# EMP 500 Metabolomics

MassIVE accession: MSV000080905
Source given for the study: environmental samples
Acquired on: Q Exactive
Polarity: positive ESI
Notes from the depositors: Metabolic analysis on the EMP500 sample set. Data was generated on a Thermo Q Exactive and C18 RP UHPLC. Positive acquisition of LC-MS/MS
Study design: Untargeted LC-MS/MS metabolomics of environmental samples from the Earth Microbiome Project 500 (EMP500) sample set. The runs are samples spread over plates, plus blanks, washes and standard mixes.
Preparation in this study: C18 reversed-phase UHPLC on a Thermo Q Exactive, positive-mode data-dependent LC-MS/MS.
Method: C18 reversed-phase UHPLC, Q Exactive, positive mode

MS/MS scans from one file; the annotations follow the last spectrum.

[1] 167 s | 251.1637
• pk 67.0545 44 C5H7+
• pk 71.0493 129 C4H7O+
• pk 79.0544 40 C6H7+
• pk 81.0335 104 C5H5O+
• pk 81.0699 39
• pk 83.0491 46 C5H7O+
• pk 83.0855 156 C6H11+
• pk 95.0484 71 C6H7O+
• pk 95.0856 50 C7H11+
• pk 97.0646 82 C6H9O+
• pk 105.0699 999 C8H9+
• pk 106.0731 330
• pk 107.0853 85 C8H11+
• pk 109.1008 74 C8H13+
• pk 111.0806 39
• pk 113.0597 39
• pk 119.0857 111 C9H11+
• pk 121.0645 47 C8H9O+
• pk 121.1013 169 C9H13+
• pk 131.0854 73 C10H11+
• pk 137.0962 256 C9H13O+
• pk 145.1010 95 C11H13+
• pk 147.0805 421 C10H11O+
• pk 147.1166 94 C11H15+
• pk 149.0958 118 C10H13O+
• pk 163.1119 216 C11H15O+
• pk 173.1323 90 C13H17+
• pk 175.1120 105 C12H15O+
• pk 179.1428 93 C12H19O+
• pk 191.1425 38
• pk 215.1425 42 C15H19O+
• pk 232.0971 129
• pk 233.1001 84
• pk 233.1533 341 C15H21O2+
• pk 234.2209 93
• pk 251.1625 222 C15H23O3+ precursor
[2] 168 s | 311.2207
• pk 55.0547 196 C4H7+
• pk 67.0545 172 C5H7+
• pk 79.0544 404 C6H7+
• pk 81.0700 215 C6H9+
• pk 83.0856 279 C6H11+
• pk 89.0595 89
• pk 91.0542 103 C7H7+
• pk 93.0699 233 C7H9+
• pk 95.0855 147 C7H11+
• pk 97.1012 720 C7H13+
• pk 105.0700 146 C8H9+
• pk 107.0855 999 C8H11+
• pk 108.0444 108
• pk 109.1012 205 C8H13+
• pk 117.0696 82 C9H9+
• pk 119.0855 147 C9H11+
• pk 121.1011 107 C9H13+
• pk 123.1167 175 C9H15+
• pk 125.0960 951 C8H13O+
• pk 131.0856 130 C10H11+
• pk 133.1012 263 C10H13+
• pk 135.0802 133 C9H11O+
• pk 145.1013 128 C11H13+
• pk 147.1168 94 C11H15+
• pk 149.0962 155 C10H13O+
• pk 153.0914 75 C9H13O2+
• pk 156.0114 168
• pk 156.0767 216
• pk 171.1015 148 C9H15O3+
• pk 173.1171 101 C9H17O3+
• pk 187.1330 113 C10H19O3+
• pk 189.1121 873 C9H17O4+
• pk 239.1794 106 C18H23+
• pk 257.1902 168 C18H25O+
• pk 275.2000 782 C18H27O2+
• pk 293.2088 160
[3] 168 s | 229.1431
• pk 67.0545 28
• pk 69.0701 31
• pk 95.0491 50 C6H7O+
• pk 95.0855 48 C7H11+
• pk 109.1012 999 C8H13+
• pk 110.1043 39
• pk 119.0855 53 C9H11+
• pk 123.1168 158 C9H15+
• pk 127.1117 540 C8H15O+
• pk 133.1011 51 C10H13+
• pk 137.0960 115 C9H13O+
• pk 151.1118 25
• pk 155.1064 44 C9H15O2+
• pk 161.0962 94 C11H13O+
• pk 169.0493 49
• pk 173.1172 133 C9H17O3+
• pk 179.1065 205 C11H15O2+
• pk 197.1170 131 C11H17O3+
• pk 211.1318 30
• pk 215.0544 26
[4] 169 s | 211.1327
• pk 55.0548 31
• pk 67.0549 60 C5H7+
• pk 69.0702 106 C5H9+
• pk 73.0654 23
• pk 75.0444 97 C3H7O2+
• pk 79.0545 31
• pk 80.9482 29
• pk 81.0336 167 C5H5O+
• pk 81.0701 123 C6H9+
• pk 83.0494 31
• pk 83.0858 69 C6H11+
• pk 85.0651 69 C5H9O+
• pk 88.9528 34
• pk 91.0544 51 C7H7+
• pk 93.0702 73 C7H9+
• pk 95.0490 374 C6H7O+
• pk 95.0855 141 C7H11+
• pk 97.0651 27
• pk 105.0701 25
• pk 107.0858 70 C8H11+
• pk 109.1011 150 C8H13+
• pk 119.0858 76 C9H11+
• pk 121.0649 32
• pk 121.1014 30
• pk 123.1168 999 C9H15+
• pk 133.1012 109 C10H13+
• pk 137.0961 295 C9H13O+
• pk 139.0752 113 C8H11O2+
• pk 147.1175 32
• pk 151.1119 145 C10H15O+
• pk 161.0966 55 C11H13O+
• pk 168.0774 55
• pk 175.1121 33
• pk 179.1066 551 C11H15O2+
• pk 183.1381 29
• pk 193.1231 93 C12H17O2+
[5] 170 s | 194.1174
• pk 58.0656 186 C3H8N+
• pk 67.0545 17
• pk 79.0543 14
• pk 81.0700 20
• pk 89.0597 43
• pk 91.0541 18
• pk 93.0698 20
• pk 95.0490 13
• pk 107.0491 26 C7H7O+
• pk 119.0852 12
• pk 121.1011 29 C9H13+
• pk 131.0852 13
• pk 133.0857 12
• pk 133.1012 19
• pk 135.0440 496 C8H7O2+
• pk 136.0474 16
• pk 157.1007 12
• pk 175.1121 14
• pk 194.1175 999 C11H16NO2+ precursor

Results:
1 (251.1637): Ion formula C15H23O3+; adduct and structure open.
2 (311.2207): Ion formula C18H31O4+; adduct and structure open. Class: Fatty Acyls.
3 (229.1431): Ion C12H21O4+, likely [M+H]+ of C12H20O4; structure open. Class: Keto acids and derivatives.
4 (211.1327): Ion formula C12H19O3+; adduct and structure open.
5 (194.1174): Ion formula C11H16NO2+; adduct and structure open.
Chance of each structure for C11H16NO2 [M]+: (4-carboxyphenyl)methyl-trimethylazanium, C[N+](C)(C)Cc1ccc(C(=O)O)cc1 (0.15); other (0.85)
